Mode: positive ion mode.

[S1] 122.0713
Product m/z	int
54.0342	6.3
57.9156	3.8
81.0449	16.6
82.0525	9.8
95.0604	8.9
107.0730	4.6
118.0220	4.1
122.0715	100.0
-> Ion formula C6H8N3+; adduct and structure open. RT 22.1 min.
Annotated peaks: 122.0715 = precursor | 95.0604 = C5H7N2+ (loss of HCN) | 81.0449 = C4H5N2+ (loss of C2H3N) | 54.0342 = C3H4N+ (loss of C3H4N2)

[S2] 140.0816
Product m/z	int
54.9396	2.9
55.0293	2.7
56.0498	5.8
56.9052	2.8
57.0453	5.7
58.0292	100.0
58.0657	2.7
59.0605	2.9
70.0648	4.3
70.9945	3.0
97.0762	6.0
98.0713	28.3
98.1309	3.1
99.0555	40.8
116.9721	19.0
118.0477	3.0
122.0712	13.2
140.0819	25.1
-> Ion formula C6H10N3O+; adduct and structure open. RT 22.0 min.
Annotated peaks: 140.0819 = precursor | 122.0712 = C6H8N3+ (loss of H2O) | 99.0555 = C4H7N2O+ (loss of C2H3N) | 98.0713 = C4H8N3+ (loss of C2H2O) | 97.0762 = C5H9N2+ (loss of HNCO) | 70.0648 = C4H8N+ (loss of C2H2N2O) | 58.0292 = C2H4NO+ (loss of C4H6N2) | 57.0453 = C2H5N2+ (loss of C4H5NO) | 56.0498 = C3H6N+ (loss of C3H4N2O)

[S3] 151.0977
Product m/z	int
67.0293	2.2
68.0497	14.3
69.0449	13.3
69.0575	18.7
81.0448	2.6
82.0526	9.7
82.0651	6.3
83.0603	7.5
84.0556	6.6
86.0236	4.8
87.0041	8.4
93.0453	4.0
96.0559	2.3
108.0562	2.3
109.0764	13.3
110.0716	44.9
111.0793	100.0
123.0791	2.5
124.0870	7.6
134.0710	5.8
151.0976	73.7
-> Ion formula C7H11N4+; adduct and structure open. RT 22.1 min.
Annotated peaks: 151.0976 = precursor | 134.0710 = C7H8N3+ (loss of NH3) | 124.0870 = C6H10N3+ (loss of HCN) | 110.0716 = C5H8N3+ (loss of C2H3N) | 109.0764 = C6H9N2+ (loss of CH2N2) | 93.0453 = C5H5N2+ (loss of C2H6N2) | 84.0556 = C3H6N3+ (loss of C4H5N) | 83.0603 = C4H7N2+ (loss of C3H4N2) | 82.0651 = C5H8N+ (loss of C2H3N3) | 69.0449 = C3H5N2+ (loss of C4H6N2) | 68.0497 = C4H6N+ (loss of C3H5N3)

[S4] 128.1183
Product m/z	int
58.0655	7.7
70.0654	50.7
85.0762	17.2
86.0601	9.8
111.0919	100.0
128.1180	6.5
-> Ion C6H14N3+, likely [M+H]+ of C6H13N3; structure open. RT 22.0 min.
Annotated peaks: 128.1180 = precursor | 111.0919 = C6H11N2+ (loss of NH3) | 85.0762 = C4H9N2+ (loss of C2H5N) | 70.0654 = C4H8N+ (loss of C2H6N2) | 58.0655 = C3H8N+ (loss of C3H6N2)
Candidates for C6H13N3 [M+H]+, with the chance of each: 2-(2-methyl-4,5-dihydroimidazol-1-yl)ethanamine, CC1=NCCN1CCN, p=23% | (2-methyl-1,4,5,6-tetrahydropyrimidin-6-yl)methanamine, CC1=NCCC(CN)N1, p=6% | 2,6-dimethyl-1,4,5,6-tetrahydropyrimidin-4-amine, CC1=NC(N)CC(C)N1, p=4% | none of these, p=67%

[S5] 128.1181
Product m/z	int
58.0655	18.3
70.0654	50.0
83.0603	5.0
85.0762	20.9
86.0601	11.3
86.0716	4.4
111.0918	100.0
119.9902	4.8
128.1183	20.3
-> Ion formula C6H14N3+; adduct and structure open. RT 22.1 min.
Annotated peaks: 128.1183 = precursor | 111.0918 = C6H11N2+ (loss of NH3) | 86.0716 = C3H8N3+ (loss of C3H6) | 85.0762 = C4H9N2+ (loss of C2H5N) | 83.0603 = C4H7N2+ (loss of C2H7N) | 70.0654 = C4H8N+ (loss of C2H6N2) | 58.0655 = C3H8N+ (loss of C3H6N2)
Candidates for C6H13N3 [M+H]+, with the chance of each: (2-methyl-1,4,5,6-tetrahydropyrimidin-6-yl)methanamine, CC1=NCCC(CN)N1, p=12% | 3-(3-aminopropylamino)propanenitrile, N#CCCNCCCN, p=6% | none of these, p=82%

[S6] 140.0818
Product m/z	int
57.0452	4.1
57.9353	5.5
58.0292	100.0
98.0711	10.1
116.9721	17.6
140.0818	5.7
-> Ion formula C6H10N3O+; adduct and structure open. RT 22.2 min.
Annotated peaks: 140.0818 = precursor | 98.0711 = C4H8N3+ (loss of C2H2O) | 58.0292 = C2H4NO+ (loss of C4H6N2) | 57.0452 = C2H5N2+ (loss of C4H5NO)

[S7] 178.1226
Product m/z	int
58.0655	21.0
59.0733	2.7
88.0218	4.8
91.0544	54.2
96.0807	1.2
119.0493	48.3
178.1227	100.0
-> Ion formula C11H16NO+; adduct and structure open. RT 22.1 min.
Annotated peaks: 178.1227 = precursor | 119.0493 = C8H7O+ (loss of C3H9N) | 91.0544 = C7H7+ (loss of C4H9NO) | 58.0655 = C3H8N+ (loss of C8H8O)
Candidates for C11H16NO [M]+, with the chance of each: (3-formylphenyl)methyl-trimethylazanium, C[N+](C)(C)Cc1cccc(C=O)c1, p=34% | (2-formylphenyl)methyl-trimethylazanium, C[N+](C)(C)Cc1ccccc1C=O, p=27% | trimethyl(phenacyl)azanium, C[N+](C)(C)CC(=O)c1ccccc1, p=16% | (4-formylphenyl)methyl-trimethylazanium, C[N+](C)(C)Cc1ccc(C=O)cc1, p=4% | none of these, p=19%

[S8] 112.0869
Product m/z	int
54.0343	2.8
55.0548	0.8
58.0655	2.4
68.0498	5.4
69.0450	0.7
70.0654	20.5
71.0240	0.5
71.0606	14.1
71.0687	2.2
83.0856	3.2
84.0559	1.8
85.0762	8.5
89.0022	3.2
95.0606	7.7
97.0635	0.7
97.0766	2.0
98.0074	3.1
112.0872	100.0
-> Ion formula C5H10N3+; adduct and structure open. RT 22.1 min.
Annotated peaks: 112.0872 = precursor | 95.0606 = C5H7N2+ (loss of NH3) | 85.0762 = C4H9N2+ (loss of HCN) | 84.0559 = C3H6N3+ (loss of C2H4) | 71.0606 = C3H7N2+ (loss of C2H3N) | 70.0654 = C4H8N+ (loss of CH2N2) | 68.0498 = C4H6N+ (loss of CH4N2) | 58.0655 = C3H8N+ (loss of C2H2N2) | 55.0548 = C4H7+ (loss of CH3N3) | 54.0343 = C3H4N+ (loss of C2H6N2)

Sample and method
Source: Camellia sinensis
Instrument: Thermo Q-Exactive Focus
Preparation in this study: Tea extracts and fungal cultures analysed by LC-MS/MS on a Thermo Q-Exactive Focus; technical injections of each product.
Factory: Hunan Baishaxi Tea Factory Co. Ltd
Material: dark tea leaves
Time: 1 years storage
Treatment: Fuzhuan brick tea
Data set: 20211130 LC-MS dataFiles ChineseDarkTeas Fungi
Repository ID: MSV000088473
